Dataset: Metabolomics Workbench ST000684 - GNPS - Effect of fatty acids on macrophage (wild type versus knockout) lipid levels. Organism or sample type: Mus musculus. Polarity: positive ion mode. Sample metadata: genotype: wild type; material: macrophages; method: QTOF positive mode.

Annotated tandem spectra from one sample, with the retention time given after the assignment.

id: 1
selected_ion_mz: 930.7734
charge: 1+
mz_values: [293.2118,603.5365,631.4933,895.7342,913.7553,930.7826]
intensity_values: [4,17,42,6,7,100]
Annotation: [M+NH4]+ of TG 54:5;O2, C57H100O8; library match, given at the level the spectrum supports. (triacylglycerol). Observed at 9.06 min.
Assigned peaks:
  930.7826 precursor
  631.4933 C39H67O6+
  603.5365 C39H71O4+
  293.2118 C18H29O3+

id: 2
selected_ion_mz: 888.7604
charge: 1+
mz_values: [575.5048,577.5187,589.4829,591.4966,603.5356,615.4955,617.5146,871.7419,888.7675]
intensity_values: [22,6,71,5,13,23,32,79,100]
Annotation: Likely formula C55H98O7 ([M+NH4]+, ion C55H102NO7+). Likely class: Glycerolipids. (p = 0.98). Observed at 9.35 min.
Assigned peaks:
  888.7675 precursor
  871.7419 C55H99O7+
  617.5146 C39H69O5+
  615.4955 C39H67O5+
  603.5356 C39H71O4+
  591.4966 C37H67O5+
  589.4829 C37H65O5+
  577.5187 C37H69O4+
  575.5048 C37H67O4+

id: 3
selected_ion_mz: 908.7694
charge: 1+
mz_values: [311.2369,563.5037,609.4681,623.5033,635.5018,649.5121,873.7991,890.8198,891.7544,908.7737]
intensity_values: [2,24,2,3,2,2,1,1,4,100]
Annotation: Lipid: TG 55:7 (C58H98O6, [M+NH4]+). Observed at 10.18 min.
Assigned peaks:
  908.7737 precursor
  635.5018 C42H67O4+
  623.5033 C41H67O4+
  563.5037 C36H67O4+
  311.2369 C22H31O+

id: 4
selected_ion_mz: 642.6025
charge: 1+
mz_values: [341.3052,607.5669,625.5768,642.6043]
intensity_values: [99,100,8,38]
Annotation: diacylglycerol; DG 18:0_18:0; C39H76O5; [M+NH4]+. The spectrum gives chain length, not branching or attachment site. Observed at 8.75 min.
Assigned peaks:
  642.6043 precursor
  625.5768 C39H77O5+
  607.5669 C39H75O4+
  341.3052 C21H41O3+

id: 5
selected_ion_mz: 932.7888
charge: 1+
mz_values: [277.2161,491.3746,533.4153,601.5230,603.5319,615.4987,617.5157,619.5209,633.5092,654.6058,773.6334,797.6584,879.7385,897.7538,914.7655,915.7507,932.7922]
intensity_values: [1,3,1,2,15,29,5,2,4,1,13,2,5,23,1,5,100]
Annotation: Tentative composition C57H106NO8+. Observed at 8.81 min.
Assigned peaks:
  932.7922 precursor
  897.7538 C57H101O7+
  879.7385 C57H99O6+
  654.6058 C40H80NO5+
  633.5092 C39H69O6+
  617.5157 C39H69O5+
  615.4987 C39H67O5+
  603.5319 C39H71O4+
  491.3746 C30H51O5+
  277.2161 C18H29O2+

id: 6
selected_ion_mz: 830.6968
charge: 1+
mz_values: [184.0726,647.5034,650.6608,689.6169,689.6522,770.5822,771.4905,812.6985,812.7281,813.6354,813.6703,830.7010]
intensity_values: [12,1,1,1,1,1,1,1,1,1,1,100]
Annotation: ether phosphatidylcholine; PC O-40:1; C48H96NO7P; [M+H]+. Observed at 8.51 min.
Assigned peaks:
  830.7010 precursor
  813.6703 C48H94O7P+
  650.6608 C46H84N+
  647.5034 C36H72O7P+
  184.0726 C5H15NO4P+

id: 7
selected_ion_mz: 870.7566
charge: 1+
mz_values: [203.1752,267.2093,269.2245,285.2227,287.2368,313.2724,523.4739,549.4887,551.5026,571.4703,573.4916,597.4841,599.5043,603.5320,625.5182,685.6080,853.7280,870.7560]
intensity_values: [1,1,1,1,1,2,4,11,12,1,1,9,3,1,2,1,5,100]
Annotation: The ion is C55H100NO6+. Likely class: Glycerolipids. (p = 0.99). Observed at 10.14 min.
Assigned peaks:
  870.7560 precursor
  853.7280 C55H97O6+
  625.5182 C41H69O4+
  603.5320 C39H71O4+
  599.5043 C39H67O4+
  597.4841 C39H65O4+
  571.4703 C37H63O4+
  551.5026 C35H67O4+
  549.4887 C35H65O4+
  313.2724 C19H37O3+
  287.2368 C20H31O+
  267.2093 C20H27+

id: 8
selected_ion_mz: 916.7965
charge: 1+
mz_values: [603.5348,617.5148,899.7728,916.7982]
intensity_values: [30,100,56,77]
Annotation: Likely formula C57H102O7 ([M+NH4]+, ion C57H106NO7+). Likely class: Glycerolipids. (p = 0.95). Observed at 9.60 min.
Assigned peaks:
  916.7982 precursor
  899.7728 C57H103O7+
  617.5148 C39H69O5+
  603.5348 C39H71O4+

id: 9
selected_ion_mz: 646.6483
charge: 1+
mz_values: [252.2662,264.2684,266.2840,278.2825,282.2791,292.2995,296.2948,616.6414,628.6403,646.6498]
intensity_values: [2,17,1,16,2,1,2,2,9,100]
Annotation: The ion is C43H84NO2+. Likely class: Sphingolipids. (p = 0.99). Observed at 9.04 min.
Assigned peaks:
  646.6498 precursor
  628.6403 C43H82NO+
  616.6414 C42H82NO+
  296.2948 C19H38NO+
  292.2995 C20H38N+
  282.2791 C18H36NO+
  278.2825 C19H36N+
  266.2840 C18H36N+
  264.2684 C18H34N+

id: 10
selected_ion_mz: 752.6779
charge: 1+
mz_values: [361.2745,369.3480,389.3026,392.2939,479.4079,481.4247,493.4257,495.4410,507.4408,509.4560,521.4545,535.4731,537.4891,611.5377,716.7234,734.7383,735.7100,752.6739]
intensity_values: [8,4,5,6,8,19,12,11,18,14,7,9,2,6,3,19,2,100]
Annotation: The ion is C46H90NO6+. Likely class: Glycerolipids. (p = 1.00). Observed at 9.67 min.
Assigned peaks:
  752.6739 precursor
  537.4891 C34H65O4+
  535.4731 C34H63O4+
  521.4545 C33H61O4+
  509.4560 C32H61O4+
  507.4408 C32H59O4+
  495.4410 C31H59O4+
  493.4257 C31H57O4+
  481.4247 C30H57O4+
  479.4079 C30H55O4+
  389.3026 C25H41O3+
  361.2745 C23H37O3+

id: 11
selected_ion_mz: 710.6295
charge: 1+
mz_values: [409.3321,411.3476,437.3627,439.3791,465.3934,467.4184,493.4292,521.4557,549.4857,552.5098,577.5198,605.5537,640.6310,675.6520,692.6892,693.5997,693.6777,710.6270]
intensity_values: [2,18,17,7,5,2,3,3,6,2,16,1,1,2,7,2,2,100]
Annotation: Level 3: TG 40:1 | C43H80O6 | [M+NH4]+. Observed at 9.17 min.
Assigned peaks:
  710.6270 precursor
  693.5997 C43H81O6+
  577.5198 C37H69O4+
  549.4857 C35H65O4+
  521.4557 C33H61O4+
  465.3934 C29H53O4+
  439.3791 C27H51O4+
  437.3627 C27H49O4+
  411.3476 C25H47O4+
  409.3321 C25H45O4+

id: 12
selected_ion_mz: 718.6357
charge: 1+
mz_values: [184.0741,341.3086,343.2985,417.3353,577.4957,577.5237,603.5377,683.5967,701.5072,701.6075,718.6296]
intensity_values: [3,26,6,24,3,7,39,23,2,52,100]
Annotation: The ion is C45H84NO5+. Likely class: Glycerolipids. (p = 0.99). Observed at 8.76 min.
Assigned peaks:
  718.6296 precursor
  701.6075 C45H81O5+
  683.5967 C45H79O4+
  603.5377 C42H69NO+•
  417.3353 C27H45O3+
  343.2985 C24H39O+
  341.3086 C24H39N+•
